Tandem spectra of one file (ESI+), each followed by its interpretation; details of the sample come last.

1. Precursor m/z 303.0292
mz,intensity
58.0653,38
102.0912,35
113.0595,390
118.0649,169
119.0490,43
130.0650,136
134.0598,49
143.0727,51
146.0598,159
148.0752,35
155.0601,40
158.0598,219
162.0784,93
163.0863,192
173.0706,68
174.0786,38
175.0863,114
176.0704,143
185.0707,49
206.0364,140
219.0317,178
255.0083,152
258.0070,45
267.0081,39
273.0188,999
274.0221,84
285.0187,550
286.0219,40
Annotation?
Likely formula C12H12Cl2N2O3 ([M+H]+, ion C12H13Cl2N2O3+). Confidence 0.92. tR 1.1 min.
Peak formulas, by exact mass: 285.0187: C12H11Cl2N2O2+ loss of H2O | 273.0188: C11H11Cl2N2O2+ loss of CH2O | 258.0070: C11H10Cl2NO2+ loss of CH3NO | 255.0083: C11H9Cl2N2O+ loss of CH4O2 | 219.0317: C11H8ClN2O+ loss of CH5ClO2 | 206.0364: C11H9ClNO+ loss of CH4ClNO2 | 185.0707: C11H9N2O+ loss of CH4Cl2O2 | 176.0704: C10H10NO2+ loss of C2H3Cl2NO | 175.0863: C10H11N2O+ loss of C2H2Cl2O2 | 173.0706: C10H9N2O+ loss of C2H4Cl2O2 | 163.0863: C9H11N2O+ loss of C3H2Cl2O2 | 158.0598: C10H8NO+ loss of C2H5Cl2NO2 | 146.0598: C9H8NO+ loss of C3H5Cl2NO2 | 134.0598: C8H8NO+ loss of C4H5Cl2NO2 | 130.0650: C9H8N+ loss of C3H5Cl2NO3 | 119.0490: C8H7O+ loss of C4H6Cl2N2O2 | 118.0649: C8H8N+ loss of C4H5Cl2NO3 | 113.0595: C6H9O2+ loss of C6H4Cl2N2O

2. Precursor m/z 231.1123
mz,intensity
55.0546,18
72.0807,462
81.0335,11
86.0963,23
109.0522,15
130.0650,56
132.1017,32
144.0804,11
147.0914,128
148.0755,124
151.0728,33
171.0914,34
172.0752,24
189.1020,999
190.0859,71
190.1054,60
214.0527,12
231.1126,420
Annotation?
Composition C13H15N2O2+; not identified further. Confidence 0.99. tR 1.2 min.
Peak formulas, by exact mass: 231.1126: C13H15N2O2+ (precursor) | 190.0859: C11H12NO2+ loss of C2H3N | 189.1020: C11H13N2O+ loss of C2H2O | 148.0755: C9H10NO+ loss of C4H5NO | 147.0914: C9H11N2+ loss of C4H4O2 | 130.0650: C9H8N+ loss of C4H7NO2 | 72.0807: C4H10N+ loss of C9H5NO2

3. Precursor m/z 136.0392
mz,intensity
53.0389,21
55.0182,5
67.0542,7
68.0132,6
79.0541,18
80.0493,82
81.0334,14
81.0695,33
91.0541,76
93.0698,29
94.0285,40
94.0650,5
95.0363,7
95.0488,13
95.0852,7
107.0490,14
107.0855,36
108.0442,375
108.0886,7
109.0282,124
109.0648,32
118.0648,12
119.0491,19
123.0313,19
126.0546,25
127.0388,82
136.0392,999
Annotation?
Composition C7H6NO2+; not identified further. Confidence 0.98. tR 1.2 min.
Peak formulas, by exact mass: 136.0392: C7H6NO2+ (precursor) | 109.0282: C6H5O2+ loss of HCN | 108.0442: C6H6NO+ loss of CO | 94.0285: C5H4NO+ loss of C2H2O | 80.0493: C5H6N+ loss of C2O2 | 53.0389: C4H5+ loss of C3HNO2

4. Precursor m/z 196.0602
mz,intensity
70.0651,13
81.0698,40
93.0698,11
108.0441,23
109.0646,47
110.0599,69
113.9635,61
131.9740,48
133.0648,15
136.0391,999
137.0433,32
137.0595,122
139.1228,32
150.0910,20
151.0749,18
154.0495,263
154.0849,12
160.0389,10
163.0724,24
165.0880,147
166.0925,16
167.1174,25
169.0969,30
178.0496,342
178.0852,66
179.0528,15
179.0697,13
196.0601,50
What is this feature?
Likely formula C9H9NO4 ([M+H]+, ion C9H10NO4+). Confidence 0.97. tR 1.2 min.
Peak formulas, by exact mass: 196.0601: C9H10NO4+ (precursor) | 178.0496: C9H8NO3+ loss of H2O | 154.0495: C7H8NO3+ loss of C2H2O | 137.0595: C8H9O2+ loss of CHNO2 | 136.0391: C7H6NO2+ loss of C2H4O2 | 110.0599: C6H8NO+ loss of C3H2O3 | 109.0646: C7H9O+ loss of C2HNO3

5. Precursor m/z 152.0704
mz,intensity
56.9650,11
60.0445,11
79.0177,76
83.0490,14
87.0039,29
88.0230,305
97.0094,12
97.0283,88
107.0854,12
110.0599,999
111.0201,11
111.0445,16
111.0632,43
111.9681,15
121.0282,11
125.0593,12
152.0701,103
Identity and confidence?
Likely formula C8H9NO2 ([M+H]+, ion C8H10NO2+). Confidence 0.95. tR 1.2 min.
Chance of each structure for C8H9NO2 [M+H]+: 39% Acetaminophen, CC(=O)Nc1ccc(O)cc1 | 13% 3-Acetamidophenol, CC(=O)Nc1cccc(O)c1 | 48% other
Peak formulas, by exact mass: 152.0701: C8H10NO2+ (precursor) | 110.0599: C6H8NO+ loss of C2H2O | 97.0283: C5H5O2+ loss of C3H5N | 79.0177: C5H3O+ loss of C3H7NO

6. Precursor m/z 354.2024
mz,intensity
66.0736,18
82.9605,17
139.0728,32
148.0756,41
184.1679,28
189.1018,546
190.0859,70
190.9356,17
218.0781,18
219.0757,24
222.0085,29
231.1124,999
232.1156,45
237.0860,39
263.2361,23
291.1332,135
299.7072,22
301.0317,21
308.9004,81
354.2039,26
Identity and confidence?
Not annotated. tR 1.3 min.

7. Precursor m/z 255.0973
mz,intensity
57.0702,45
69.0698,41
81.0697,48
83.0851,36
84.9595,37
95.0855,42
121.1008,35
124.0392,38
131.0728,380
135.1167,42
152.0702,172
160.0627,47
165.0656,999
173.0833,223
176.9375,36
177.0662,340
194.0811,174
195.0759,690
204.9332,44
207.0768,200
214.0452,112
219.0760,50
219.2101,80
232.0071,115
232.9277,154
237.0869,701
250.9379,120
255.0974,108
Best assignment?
Composition C11H15N2O5+; not identified further. Class: Benzene and substituted derivatives. Confidence 1.00. tR 1.3 min.
Peak formulas, by exact mass: 255.0974: C11H15N2O5+ (precursor) | 237.0869: C11H13N2O4+ loss of H2O | 219.0760: C11H11N2O3+ loss of 2 H2O | 207.0768: C10H11N2O3+ loss of CH4O2 | 195.0759: C9H11N2O3+ loss of C2H4O2 | 194.0811: C10H12NO3+ loss of CH3NO2 | 177.0662: C9H9N2O2+ loss of C2H6O3 | 165.0656: C8H9N2O2+ loss of C3H6O3 | 152.0702: C8H10NO2+ loss of C3H5NO3 | 135.1167: C10H15+ loss of CN2O5 | 131.0728: C9H9N+• | 95.0855: C7H11+ loss of C4H4N2O5 | 81.0697: C6H9+ loss of C5H6N2O5 | 69.0698: C5H9+ loss of C6H6N2O5 | 57.0702: C4H9+ loss of C7H6N2O5

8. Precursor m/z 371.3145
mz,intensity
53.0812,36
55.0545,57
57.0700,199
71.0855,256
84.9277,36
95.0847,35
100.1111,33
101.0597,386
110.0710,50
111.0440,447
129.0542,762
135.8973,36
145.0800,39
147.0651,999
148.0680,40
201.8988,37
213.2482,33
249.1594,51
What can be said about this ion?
Putatively Di(2-ethylhexyl) adipate (C22H42O4, [M+H]+): CCCCC(CC)COC(=O)CCCCC(=O)OCC(CC)CCCC. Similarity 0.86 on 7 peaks. tR 1.3 min.
Peak formulas, by exact mass: 147.0651: C6H11O4+ | 129.0542: C6H9O3+ | 111.0440: C6H7O2+ | 101.0597: C5H9O2+ | 71.0855: C5H11+ | 57.0700: C4H9+ (piece *CCCC) | 55.0545: C4H7+

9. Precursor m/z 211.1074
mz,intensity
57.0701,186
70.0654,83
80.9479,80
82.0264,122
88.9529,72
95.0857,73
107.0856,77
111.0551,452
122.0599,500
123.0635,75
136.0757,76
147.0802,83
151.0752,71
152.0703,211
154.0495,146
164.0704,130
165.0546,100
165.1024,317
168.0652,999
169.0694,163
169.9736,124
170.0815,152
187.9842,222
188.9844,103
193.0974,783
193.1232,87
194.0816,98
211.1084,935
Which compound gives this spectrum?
Likely formula C10H14N2O3 ([M+H]+, ion C10H15N2O3+). Confidence 0.72. tR 1.3 min.
Peak formulas, by exact mass: 211.1084: C10H15N2O3+ (precursor) | 194.0816: C10H12NO3+ loss of NH3 | 193.0974: C10H13N2O2+ loss of H2O | 170.0815: C8H12NO3+ loss of C2H3N | 168.0652: C8H10NO3+ loss of C2H5N | 165.1024: C9H13N2O+ loss of CH2O2 | 165.0546: C9H9O3+ loss of CH6N2 | 164.0704: C9H10NO2+ loss of CH5NO | 154.0495: C7H8NO3+ loss of C3H7N | 152.0703: C8H10NO2+ loss of C2H5NO | 151.0752: C9H11O2+ loss of CH4N2O | 136.0757: C8H10NO+ loss of C2H5NO2 | 122.0599: C7H8NO+ loss of C3H7NO2 | 111.0551: C5H7N2O+ loss of C5H8O2 | 107.0856: C8H11+ loss of C2H4N2O3 | 95.0857: C7H11+ loss of C3H4N2O3 | 70.0654: C4H8N+ loss of C6H7NO3 | 57.0701: C4H9+ loss of C6H6N2O3

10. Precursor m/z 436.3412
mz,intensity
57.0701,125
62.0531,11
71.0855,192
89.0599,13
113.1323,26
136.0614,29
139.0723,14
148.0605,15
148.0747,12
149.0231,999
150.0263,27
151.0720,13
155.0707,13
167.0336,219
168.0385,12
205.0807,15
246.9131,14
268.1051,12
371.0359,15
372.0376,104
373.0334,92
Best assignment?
Likely formula C26H42O4 ([M+NH4]+, ion C26H46NO4+). Class: Benzene and substituted derivatives. Confidence 0.91. tR 1.3 min.
Chance of each structure for C26H42O4 [M+NH4]+: 11% Dinonyl phthalate, CCCCCCCCCOC(=O)c1ccccc1C(=O)OCCCCCCCCC | 5% Octyl decyl phthalate, CCCCCCCCCCOC(=O)c1ccccc1C(=O)OCCCCCCCC | 4% 1-O-heptyl 2-O-undecyl benzene-1,2-dicarboxylate, CCCCCCCCCCCOC(=O)c1ccccc1C(=O)OCCCCCCC | 3% bis(2-ethylheptyl) benzene-1,2-dicarboxylate, CCCCCC(CC)COC(=O)c1ccccc1C(=O)OCC(CC)CCCCC | 77% other
Peak formulas, by exact mass: 167.0336: C8H7O4+ | 149.0231: C8H5O3+ | 71.0855: C5H11+ | 57.0701: C4H9+

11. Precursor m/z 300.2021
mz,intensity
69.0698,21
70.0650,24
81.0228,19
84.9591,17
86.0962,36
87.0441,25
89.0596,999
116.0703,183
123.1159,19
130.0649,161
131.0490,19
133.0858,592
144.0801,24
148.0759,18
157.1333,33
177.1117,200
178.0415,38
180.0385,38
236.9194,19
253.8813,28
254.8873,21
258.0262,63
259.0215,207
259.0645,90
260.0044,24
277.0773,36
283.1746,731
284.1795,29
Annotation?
Hexaethylene glycol, OCCOCCOCCOCCOCCOCCO; C12H26O7, [M+NH4]+. No standard was run. Class: Organooxygen compounds. Confidence 0.95. tR 1.4 min.
Chance of each structure for C12H26O7 [M+NH4]+: 95% Hexaethylene glycol, OCCOCCOCCOCCOCCOCCO | 5% other
Peak formulas, by exact mass: 283.1746: C12H27O7+ loss of NH3 | 133.0858: C6H13O3+ (piece *CCOCCOCCO) | 89.0596: C4H9O2+ (piece *CCOCCO)

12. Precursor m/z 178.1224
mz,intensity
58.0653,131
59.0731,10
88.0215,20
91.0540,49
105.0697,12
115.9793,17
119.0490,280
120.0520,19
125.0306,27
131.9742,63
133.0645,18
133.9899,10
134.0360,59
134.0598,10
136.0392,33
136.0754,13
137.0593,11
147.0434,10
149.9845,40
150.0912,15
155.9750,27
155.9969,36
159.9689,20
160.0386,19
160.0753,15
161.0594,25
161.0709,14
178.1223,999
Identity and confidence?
Likely formula C11H15NO ([M+H]+, ion C11H16NO+). Confidence 0.94. tR 1.4 min.
Peak formulas, by exact mass: 178.1223: C11H16NO+ (precursor) | 150.0912: C9H12NO+ loss of C2H4 | 136.0754: C8H10NO+ loss of C3H6 | 133.0645: C9H9O+ loss of C2H7N | 119.0490: C8H7O+ loss of C3H9N | 105.0697: C8H9+ loss of C3H7NO | 91.0540: C7H7+ loss of C4H9NO | 58.0653: C3H8N+ loss of C8H8O

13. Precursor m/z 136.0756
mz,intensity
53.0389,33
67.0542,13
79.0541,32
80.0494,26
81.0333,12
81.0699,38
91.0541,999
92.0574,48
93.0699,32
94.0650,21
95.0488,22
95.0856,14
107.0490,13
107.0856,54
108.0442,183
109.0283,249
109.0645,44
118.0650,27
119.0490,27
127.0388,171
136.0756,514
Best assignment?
Composition C8H10NO+; not identified further. Confidence 1.00. tR 1.4 min.
Peak formulas, by exact mass: 136.0756: C8H10NO+ (precursor) | 109.0645: C7H9O+ loss of HCN | 108.0442: C6H6NO+ loss of C2H4 | 91.0541: C7H7+ loss of CH3NO

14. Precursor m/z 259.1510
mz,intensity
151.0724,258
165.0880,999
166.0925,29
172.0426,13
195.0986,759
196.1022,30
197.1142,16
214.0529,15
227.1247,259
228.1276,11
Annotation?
Likely formula C9H18N6O3 ([M+H]+, ion C9H19N6O3+). Class: Triazines. Confidence 0.97. tR 1.5 min.
Chance of each structure for C9H18N6O3 [M+H]+: 45% COCNc1nc(NCOC)nc(NCOC)n1 | 24% COCNc1nc(N)nc(N(COC)COC)n1 | 31% other
Peak formulas, by exact mass: 227.1247: C8H15N6O2+ loss of CH4O | 195.0986: C7H11N6O+ loss of C2H8O2 | 165.0880: C6H9N6+ loss of C3H10O3

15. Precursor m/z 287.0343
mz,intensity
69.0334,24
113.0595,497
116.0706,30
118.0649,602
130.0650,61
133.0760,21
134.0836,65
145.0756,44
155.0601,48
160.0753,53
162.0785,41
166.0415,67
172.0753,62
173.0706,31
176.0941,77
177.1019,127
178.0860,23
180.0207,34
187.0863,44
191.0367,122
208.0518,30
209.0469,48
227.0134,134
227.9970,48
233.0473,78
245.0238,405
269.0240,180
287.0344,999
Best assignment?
Best ion formula, uncertain: C12H13Cl2N2O2+. Confidence 0.82. tR 1.5 min.
Peak formulas, by exact mass: 287.0344: C12H13Cl2N2O2+ (precursor) | 269.0240: C12H11Cl2N2O+ loss of H2O | 245.0238: C10H11Cl2N2O+ loss of C2H2O | 233.0473: C12H10ClN2O+ loss of H3ClO | 227.9970: C10H8Cl2NO+ loss of C2H5NO | 227.0134: C10H9Cl2N2+ loss of C2H4O2 | 209.0469: C10H10ClN2O+ loss of C2H3ClO | 208.0518: C11H11ClNO+ loss of CH2ClNO | 191.0367: C10H8ClN2+ loss of C2H5ClO2 | 187.0863: C11H11N2O+ loss of CH2Cl2O | 180.0207: C9H7ClNO+ loss of C3H6ClNO | 177.1019: C10H13N2O+ loss of C2Cl2O | 176.0941: C10H12N2O+• | 173.0706: C10H9N2O+ loss of C2H4Cl2O | 172.0753: C11H10NO+ loss of CH3Cl2NO | 166.0415: C9H9ClN+ loss of C3H4ClNO2 | 160.0753: C10H10NO+ loss of C2H3Cl2NO | 155.0601: C10H7N2+ loss of C2H6Cl2O2 | 145.0756: C9H9N2+ loss of C3H4Cl2O2 | 134.0836: C8H10N2+• | 130.0650: C9H8N+ loss of C3H5Cl2NO2 | 118.0649: C8H8N+ loss of C4H5Cl2NO2 | 116.0706: C5H10NO2+ loss of C7H3Cl2N | 113.0595: C6H9O2+ loss of C6H4Cl2N2 | 69.0334: C4H5O+

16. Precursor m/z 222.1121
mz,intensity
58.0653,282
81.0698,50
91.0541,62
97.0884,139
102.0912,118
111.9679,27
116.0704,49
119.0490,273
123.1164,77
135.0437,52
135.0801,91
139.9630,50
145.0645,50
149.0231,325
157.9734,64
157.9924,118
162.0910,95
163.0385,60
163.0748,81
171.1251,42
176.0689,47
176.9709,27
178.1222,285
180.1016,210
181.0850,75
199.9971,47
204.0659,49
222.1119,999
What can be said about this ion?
Composition C12H16NO3+; not identified further. Confidence 0.98. tR 1.5 min.
Peak formulas, by exact mass: 222.1119: C12H16NO3+ (precursor) | 181.0850: C10H13O3+ loss of C2H3N | 180.1016: C10H14NO2+ loss of C2H2O | 178.1222: C11H16NO+ loss of CO2 | 163.0748: C10H11O2+ loss of C2H5NO | 163.0385: C9H7O3+ loss of C3H9N | 162.0910: C10H12NO+ loss of C2H4O2 | 149.0231: C8H5O3+ loss of C4H11N | 145.0645: C10H9O+ loss of C2H7NO2 | 135.0801: C9H11O+ loss of C3H5NO2 | 135.0437: C8H7O2+ loss of C4H9NO | 123.1164: C9H15+ loss of C3HNO3 | 119.0490: C8H7O+ loss of C4H9NO2 | 116.0704: C5H10NO2+ loss of C7H6O | 102.0912: C5H12NO+ loss of C7H4O2 | 91.0541: C7H7+ loss of C5H9NO3 | 81.0698: C6H9+ loss of C6H7NO3 | 58.0653: C3H8N+ loss of C9H8O3

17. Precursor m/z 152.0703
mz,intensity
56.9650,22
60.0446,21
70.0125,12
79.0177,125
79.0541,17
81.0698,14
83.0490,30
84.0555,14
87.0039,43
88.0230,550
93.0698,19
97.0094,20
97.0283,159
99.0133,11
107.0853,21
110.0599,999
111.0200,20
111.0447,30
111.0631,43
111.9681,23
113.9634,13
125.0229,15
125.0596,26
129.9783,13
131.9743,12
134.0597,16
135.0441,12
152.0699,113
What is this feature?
Likely formula C8H9NO2 ([M+H]+, ion C8H10NO2+). Confidence 0.97. tR 1.6 min.
Chance of each structure for C8H9NO2 [M+H]+: 35% Acetaminophen, CC(=O)Nc1ccc(O)cc1 | 23% N-[(E)-2-(furan-3-yl)ethenyl]acetamide, CC(=O)NC=Cc1ccoc1 | 13% 3-Acetamidophenol, CC(=O)Nc1cccc(O)c1 | 29% other
Peak formulas, by exact mass: 152.0699: C8H10NO2+ (precursor) | 110.0599: C6H8NO+ loss of C2H2O | 97.0283: C5H5O2+ loss of C3H5N | 79.0177: C5H3O+ loss of C3H7NO

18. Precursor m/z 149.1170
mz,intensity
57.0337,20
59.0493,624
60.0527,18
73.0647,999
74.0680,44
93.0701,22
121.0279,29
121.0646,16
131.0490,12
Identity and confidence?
Likely formula C7H16O3 ([M+H]+, ion C7H17O3+). Class: Organooxygen compounds. Confidence 0.96. tR 1.6 min.
Peak formulas, by exact mass: 73.0647: C4H9O+ loss of C3H8O2 | 59.0493: C3H7O+ loss of C4H10O2

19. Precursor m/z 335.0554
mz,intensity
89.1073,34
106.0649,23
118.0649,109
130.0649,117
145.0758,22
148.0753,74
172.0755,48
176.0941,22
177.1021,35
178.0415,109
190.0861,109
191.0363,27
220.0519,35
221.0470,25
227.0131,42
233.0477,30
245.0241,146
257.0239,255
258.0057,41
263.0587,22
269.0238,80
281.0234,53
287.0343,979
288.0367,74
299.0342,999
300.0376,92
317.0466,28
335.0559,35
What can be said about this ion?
Likely formula C13H16Cl2N2O4 ([M+H]+, ion C13H17Cl2N2O4+). Class: Benzene and substituted derivatives. Confidence 0.97. tR 1.6 min.
Chance of each structure for C13H16Cl2N2O4 [M+H]+: 44% CC(=O)Nc1ccc(C(O)C(CO)NC(=O)C(Cl)Cl)cc1 | 56% other
Peak formulas, by exact mass: 335.0559: C13H17Cl2N2O4+ (precursor) | 299.0342: C13H13Cl2N2O2+ loss of 2 H2O | 287.0343: C12H13Cl2N2O2+ loss of CH4O2 | 281.0234: C13H11Cl2N2O+ loss of 3 H2O | 269.0238: C12H11Cl2N2O+ loss of CH6O3 | 257.0239: C11H11Cl2N2O+ loss of C2H6O3 | 245.0241: C10H11Cl2N2O+ loss of C3H6O3 | 227.0131: C10H9Cl2N2+ loss of C3H8O4 | 190.0861: C11H12NO2+ loss of C2H5Cl2NO2 | 178.0415: C10H9ClN+ loss of C3H8ClNO4 | 172.0755: C11H10NO+ loss of C2H7Cl2NO3 | 148.0753: C9H10NO+ loss of C4H7Cl2NO3 | 130.0649: C9H8N+ | 118.0649: C8H8N+

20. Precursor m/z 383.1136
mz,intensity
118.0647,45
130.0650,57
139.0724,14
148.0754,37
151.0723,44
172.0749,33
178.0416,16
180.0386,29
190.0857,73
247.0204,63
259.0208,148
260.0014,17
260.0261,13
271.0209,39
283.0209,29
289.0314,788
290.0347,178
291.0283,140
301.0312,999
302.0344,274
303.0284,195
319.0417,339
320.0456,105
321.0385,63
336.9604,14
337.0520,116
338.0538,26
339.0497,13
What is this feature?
No confident match or formula. tR 1.6 min.

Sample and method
Source: Alternaria
Acquired on: Q Exactive
Material: fungal culture extract
Time: 3 weeks
Method: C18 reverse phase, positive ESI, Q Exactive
Extract: ethyl acetate
Study: Chemical and Genetic Fungal Diversity
Tags: LCMS, ALTERNARIA
MassIVE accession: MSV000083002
